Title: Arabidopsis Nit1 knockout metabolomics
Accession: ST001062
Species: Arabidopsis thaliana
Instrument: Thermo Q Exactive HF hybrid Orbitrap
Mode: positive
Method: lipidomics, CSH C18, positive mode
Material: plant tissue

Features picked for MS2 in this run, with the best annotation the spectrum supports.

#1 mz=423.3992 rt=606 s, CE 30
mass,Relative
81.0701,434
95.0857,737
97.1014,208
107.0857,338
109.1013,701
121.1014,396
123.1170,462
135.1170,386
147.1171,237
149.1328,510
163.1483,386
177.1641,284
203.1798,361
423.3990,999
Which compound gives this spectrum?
Composition C31H51+; not identified further. Possibly formed in the source.
Assigned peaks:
81.0701 = C6H9+
95.0857 = C7H11+
97.1014 = C7H13+
107.0857 = C8H11+
109.1013 = C8H13+
123.1170 = C9H15+
135.1170 = C10H15+
147.1171 = C11H15+
149.1328 = C11H17+
163.1483 = C12H19+
177.1641 = C13H21+
203.1798 = C15H23+
423.3990 = C31H51+ (precursor)

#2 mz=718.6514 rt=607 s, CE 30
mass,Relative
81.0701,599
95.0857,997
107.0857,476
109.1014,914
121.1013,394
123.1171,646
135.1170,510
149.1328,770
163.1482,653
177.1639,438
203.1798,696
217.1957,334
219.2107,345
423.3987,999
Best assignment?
Likely formula C49H80O2 ([M+NH4]+, ion C49H84NO2+).
Assigned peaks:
81.0701 = C6H9+
95.0857 = C7H11+
107.0857 = C8H11+
109.1014 = C8H13+
123.1171 = C9H15+
135.1170 = C10H15+
149.1328 = C11H17+
163.1482 = C12H19+
177.1639 = C13H21+
203.1798 = C15H23+
217.1957 = C16H25+
219.2107 = C16H27+
423.3987 = C31H51+
Candidates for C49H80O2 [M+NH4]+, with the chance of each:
C=C(CCC(C)C1CCC2(C)C3CCC4C(C)(C)C(OC(=O)CCCCCCCC=CCC=CCC=CCC)CCC45CC35CCC12C)C(C)C (in silico), p=18%
CCC=CCC=CCC=CCCCCCCCC(=O)OC1CCC2(C)C3=C(CCC2C1C)C1(C)CCC(C(C)CCC(CC)=C(C)C)C1(C)CC3, p=3%
none of these, p=79%

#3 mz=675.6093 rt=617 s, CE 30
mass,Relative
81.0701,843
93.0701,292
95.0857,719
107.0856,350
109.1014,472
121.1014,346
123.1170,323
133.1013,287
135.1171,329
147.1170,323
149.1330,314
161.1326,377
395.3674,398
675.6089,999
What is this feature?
Ion formula probably C47H79O2+. Another ion of the same compound would help confirm this.
Assigned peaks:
81.0701 = C6H9+
93.0701 = C7H9+
95.0857 = C7H11+
107.0856 = C8H11+
109.1014 = C8H13+
123.1170 = C9H15+
133.1013 = C10H13+
135.1171 = C10H15+
147.1170 = C11H15+
149.1330 = C11H17+
161.1326 = C12H17+
395.3674 = C29H47+
675.6089 = C47H79O2+ (precursor)
